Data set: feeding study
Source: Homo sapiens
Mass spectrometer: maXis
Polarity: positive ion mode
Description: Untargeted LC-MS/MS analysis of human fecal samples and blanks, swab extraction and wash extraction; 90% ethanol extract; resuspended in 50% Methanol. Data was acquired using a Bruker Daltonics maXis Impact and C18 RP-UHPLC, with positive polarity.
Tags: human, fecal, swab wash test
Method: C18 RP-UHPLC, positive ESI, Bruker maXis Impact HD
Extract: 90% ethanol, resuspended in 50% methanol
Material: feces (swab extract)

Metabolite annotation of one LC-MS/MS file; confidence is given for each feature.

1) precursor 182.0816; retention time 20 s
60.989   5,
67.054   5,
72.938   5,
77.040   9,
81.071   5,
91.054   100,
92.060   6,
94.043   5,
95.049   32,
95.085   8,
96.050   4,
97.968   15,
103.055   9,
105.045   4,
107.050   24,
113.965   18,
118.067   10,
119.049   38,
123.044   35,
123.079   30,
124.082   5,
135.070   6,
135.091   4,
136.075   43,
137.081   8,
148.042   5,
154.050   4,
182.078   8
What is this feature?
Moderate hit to Tyrosine, C(N)(Cc1ccc(O)cc1)C(=O)O; C9H11NO3 as [M+H]+. The formula is firmer than the structure. (Organic acids and derivatives > Carboxylic acids and derivatives).
Annotated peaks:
  m/z 77.040 C6H5+
  m/z 91.054 C7H7+
  m/z 95.049 C6H7O+
  m/z 107.050 C7H7O+
  m/z 119.049 C8H7O+
  m/z 136.075 C8H10NO+

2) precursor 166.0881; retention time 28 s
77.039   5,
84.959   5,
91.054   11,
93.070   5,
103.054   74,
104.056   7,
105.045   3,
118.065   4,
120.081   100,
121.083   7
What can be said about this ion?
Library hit: Phenylalanine; C9H11NO2; [M+H]+; NC(Cc1ccccc1)C(=O)O. Compound class: Carboxylic acids and derivatives.
Annotated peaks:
  m/z 91.054 C7H7+ benzyl/tropylium
  m/z 93.070 C7H9+ (*Cc1ccccc1)
  m/z 103.054 C8H7+
  m/z 118.065 C8H8N+
  m/z 120.081 C8H10N+ phenylalanine immonium

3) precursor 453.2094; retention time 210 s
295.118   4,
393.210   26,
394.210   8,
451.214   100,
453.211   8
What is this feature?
No annotation.

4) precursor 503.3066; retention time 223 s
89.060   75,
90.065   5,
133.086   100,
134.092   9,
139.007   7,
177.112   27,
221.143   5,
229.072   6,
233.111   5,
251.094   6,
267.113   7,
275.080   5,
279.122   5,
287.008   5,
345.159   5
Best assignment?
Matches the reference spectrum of undecaethylene glycol. Formula C22H46O12, ion [M+H]+, structure OCCOCCOCCOCCOCCOCCOCCOCCOCCOCCOCCO. Compound class: Organic oxygen compounds / Organooxygen compounds.
Annotated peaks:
  m/z 89.060 C4H9O2+ (*CCOCCO)
  m/z 133.086 C6H13O3+ (*CCOCCOCCO)
  m/z 177.112 C8H17O4+ (*CCOCCOCCOCCO)

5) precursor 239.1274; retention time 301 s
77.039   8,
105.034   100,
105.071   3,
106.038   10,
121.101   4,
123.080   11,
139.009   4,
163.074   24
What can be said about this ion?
Likely formula C13H18O4 ([M+H]+, ion C13H19O4+). Likely class: Benzene and substituted derivatives. (p = 0.96).
Annotated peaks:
  m/z 77.039 C6H5+
  m/z 105.034 C7H5O+
  m/z 163.074 C10H11O2+
Structure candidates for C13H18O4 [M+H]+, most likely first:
  1-(2-hydroxypropoxy)propan-2-yl benzoate, CC(O)COCC(C)OC(=O)c1ccccc1, p=12%
  3-(3-hydroxypropoxy)propyl benzoate, O=C(OCCCOCCCO)c1ccccc1, p=9%
  2-(2-hydroxypropoxy)propyl benzoate, CC(O)COC(C)COC(=O)c1ccccc1, p=8%
  1-(1-hydroxypropan-2-yloxy)propan-2-yl benzoate, CC(CO)OCC(C)OC(=O)c1ccccc1, p=5%
  2-(1-hydroxypropan-2-yloxy)propyl benzoate, CC(CO)OC(C)COC(=O)c1ccccc1, p=4%
  something else, p=62%

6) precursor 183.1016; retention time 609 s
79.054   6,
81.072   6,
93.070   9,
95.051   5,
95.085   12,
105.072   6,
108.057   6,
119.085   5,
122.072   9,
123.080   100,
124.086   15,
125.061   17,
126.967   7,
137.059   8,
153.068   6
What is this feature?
Likely formula C10H14O3 ([M+H]+, ion C10H15O3+). (p = 0.73).
Annotated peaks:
  m/z 79.054 C6H7+
  m/z 93.070 C7H9+
  m/z 95.085 C7H11+
  m/z 119.085 C9H11+
  m/z 125.061 C7H9O2+

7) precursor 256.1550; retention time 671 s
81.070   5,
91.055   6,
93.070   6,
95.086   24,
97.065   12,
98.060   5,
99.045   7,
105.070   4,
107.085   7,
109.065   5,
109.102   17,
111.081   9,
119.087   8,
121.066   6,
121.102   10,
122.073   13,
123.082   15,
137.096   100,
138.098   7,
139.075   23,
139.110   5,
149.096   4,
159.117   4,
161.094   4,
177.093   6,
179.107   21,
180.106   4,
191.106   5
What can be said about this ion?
The ion is C13H22NO4+. (p = 0.97).
Annotated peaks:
  m/z 81.070 C6H9+
  m/z 91.055 C7H7+
  m/z 93.070 C7H9+
  m/z 95.086 C7H11+
  m/z 97.065 C6H9O+
  m/z 98.060 C5H8NO+
  m/z 99.045 C5H7O2+
  m/z 105.070 C8H9+
  m/z 107.085 C8H11+
  m/z 109.065 C7H9O+
  m/z 109.102 C8H13+
  m/z 111.081 C7H11O+
  m/z 119.087 C9H11+
  m/z 121.066 C8H9O+
  m/z 137.096 C9H13O+
  m/z 139.075 C8H11O2+
  m/z 159.117 C12H15+
  m/z 161.094 C11H13O+
  m/z 177.093 C11H13O2+
  m/z 179.107 C11H15O2+
  m/z 191.106 C12H15O2+

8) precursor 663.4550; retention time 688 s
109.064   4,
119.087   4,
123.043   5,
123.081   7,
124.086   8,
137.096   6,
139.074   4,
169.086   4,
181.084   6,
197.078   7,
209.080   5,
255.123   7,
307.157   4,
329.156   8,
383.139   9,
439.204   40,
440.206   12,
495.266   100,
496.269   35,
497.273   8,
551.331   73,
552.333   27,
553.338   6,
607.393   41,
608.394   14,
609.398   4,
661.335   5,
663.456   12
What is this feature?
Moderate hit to Tris(2,4-di-tert-butylphenyl)phosphate, c1(OP(=O)(Oc2ccc(C(C)(C)C)cc2C(C)(C)C)Oc2ccc(C(C)(C)C)cc2C(C)(C)C)ccc(C(C)(C)C)cc1C(C)(C)C; C42H63O4P as [M+H]+. The formula is firmer than the structure. Compound class: Organic acids and derivatives > Organic phosphoric acids and derivatives.
Annotated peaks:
  m/z 383.139 C22H24O4P+
  m/z 439.204 C26H32O4P+
  m/z 495.266 C30H40O4P+
  m/z 551.331 C34H48O4P+
  m/z 607.393 C38H56O4P+
  m/z 663.456 C42H64O4P+ precursor

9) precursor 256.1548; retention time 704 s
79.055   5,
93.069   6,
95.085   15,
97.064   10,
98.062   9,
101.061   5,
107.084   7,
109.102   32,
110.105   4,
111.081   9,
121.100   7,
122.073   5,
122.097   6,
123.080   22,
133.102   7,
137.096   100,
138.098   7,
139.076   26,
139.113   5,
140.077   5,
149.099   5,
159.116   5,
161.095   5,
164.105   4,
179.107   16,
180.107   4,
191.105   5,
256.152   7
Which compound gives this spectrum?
The ion is C13H22NO4+. (p = 0.97).
Annotated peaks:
  m/z 79.055 C6H7+
  m/z 93.069 C7H9+
  m/z 95.085 C7H11+
  m/z 97.064 C6H9O+
  m/z 98.062 C5H8NO+
  m/z 101.061 C5H9O2+
  m/z 107.084 C8H11+
  m/z 109.102 C8H13+
  m/z 111.081 C7H11O+
  m/z 122.097 C8H12N+
  m/z 133.102 C10H13+
  m/z 137.096 C9H13O+
  m/z 139.076 C8H11O2+
  m/z 139.113 C9H15O+
  m/z 159.116 C12H15+
  m/z 161.095 C11H13O+
  m/z 179.107 C11H15O2+
  m/z 191.105 C12H15O2+
  m/z 256.152 C13H22NO4+ precursor

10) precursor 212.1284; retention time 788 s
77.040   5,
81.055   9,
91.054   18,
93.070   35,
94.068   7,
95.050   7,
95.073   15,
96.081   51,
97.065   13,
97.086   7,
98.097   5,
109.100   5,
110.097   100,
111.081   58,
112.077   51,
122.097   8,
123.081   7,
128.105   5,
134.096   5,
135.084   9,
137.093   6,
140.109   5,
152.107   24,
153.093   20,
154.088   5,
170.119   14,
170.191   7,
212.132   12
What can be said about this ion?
The ion is C11H18NO3+. (p = 0.99).
Annotated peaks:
  m/z 77.040 C6H5+
  m/z 91.054 C7H7+
  m/z 93.070 C7H9+
  m/z 95.050 C6H7O+
  m/z 96.081 C6H10N+
  m/z 97.065 C6H9O+
  m/z 98.097 C6H12N+
  m/z 109.100 C8H13+
  m/z 110.097 C7H12N+
  m/z 111.081 C7H11O+
  m/z 112.077 C6H10NO+
  m/z 122.097 C8H12N+
  m/z 134.096 C9H12N+
  m/z 152.107 C9H14NO+
  m/z 154.088 C8H12NO2+
  m/z 170.119 C9H16NO2+
